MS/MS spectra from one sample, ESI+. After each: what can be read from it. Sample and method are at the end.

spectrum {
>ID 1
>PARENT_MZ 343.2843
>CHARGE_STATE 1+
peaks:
> 69.0703 165 C5H9+,
> 75.0267 165,
> 81.0701 392 C6H9+,
> 85.0286 999 C4H5O2+,
> 93.0700 188 C7H9+,
> 95.0857 392 C7H11+,
> 109.1015 323 C8H13+,
> 121.1016 258 C9H13+,
> 135.1174 202 C10H15+,
> 165.0915 279 C10H13O2+
}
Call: Ion C20H39O4+, likely [M+H]+ of C20H38O4; structure open. (p = 0.75). Elutes at 277 s.

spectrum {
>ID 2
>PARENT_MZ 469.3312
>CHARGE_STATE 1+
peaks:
> 81.0702 462 C6H9+,
> 95.0857 999 C7H11+,
> 107.0858 552 C8H11+,
> 109.1015 599 C8H13+,
> 111.0808 455 C7H11O+,
> 121.1016 538 C9H13+,
> 135.1174 481 C10H15+,
> 149.0965 440 C10H13O+,
> 159.1170 469 C12H15+,
> 161.1327 511 C12H17+
}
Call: Ion formula C30H45O4+; adduct and structure open. Likely class: Prenol lipids. (p = 1.00). Elutes at 280 s.

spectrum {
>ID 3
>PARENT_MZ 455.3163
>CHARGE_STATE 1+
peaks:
> 95.0857 999 C7H11+,
> 107.0858 625 C8H11+,
> 119.0859 622 C9H11+,
> 121.1016 683 C9H13+,
> 133.1017 563 C10H13+,
> 147.1173 511 C11H15+,
> 159.1171 664 C12H15+,
> 173.1330 511 C13H17+,
> 175.1487 609 C13H19+,
> 187.1488 645 C14H19+
}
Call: Ion formula C29H43O4+; adduct and structure open. (p = 1.00). Elutes at 278 s.

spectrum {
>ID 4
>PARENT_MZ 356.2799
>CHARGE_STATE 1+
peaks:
> 60.0449 214 C2H6NO+,
> 81.0701 229 C6H9+,
> 85.0286 359 C4H5O2+,
> 95.0856 252 C7H11+,
> 109.1015 181 C8H13+,
> 121.1015 118 C9H13+,
> 135.1173 120 C10H15+,
> 147.1172 106 C11H15+,
> 314.2692 114 C18H36NO3+ (C2H2O lost),
> 356.2799 999 precursor
}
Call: Lipid: CAR 13:1 (C20H37NO4, [M+H]+). Elutes at 278 s.

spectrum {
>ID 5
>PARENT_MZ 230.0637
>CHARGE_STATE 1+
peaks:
> 72.0811 44,
> 86.0966 42,
> 116.0709 11,
> 118.9496 10,
> 165.9632 19,
> 169.0526 12 C11H7NO+•,
> 197.0845 11,
> 202.0330 123 C11H8NOS+ (C2H4 lost),
> 203.0358 16,
> 230.0638 999 precursor
}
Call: Ion C13H12NOS+, likely [M+H]+ of C13H11NOS; structure open. (p = 0.86). Elutes at 277 s.
Possible structures for C13H11NOS [M+H]+ (probability): CCN1C(=O)c2cccc3c(S)ccc1c23 (in silico) 20%; something else 80%

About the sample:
Source: Mus musculus
Mass spectrometer: Q Exactive
Run details: material: feces
Dataset: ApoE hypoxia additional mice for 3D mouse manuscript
Keywords: bile acids, murine
Repository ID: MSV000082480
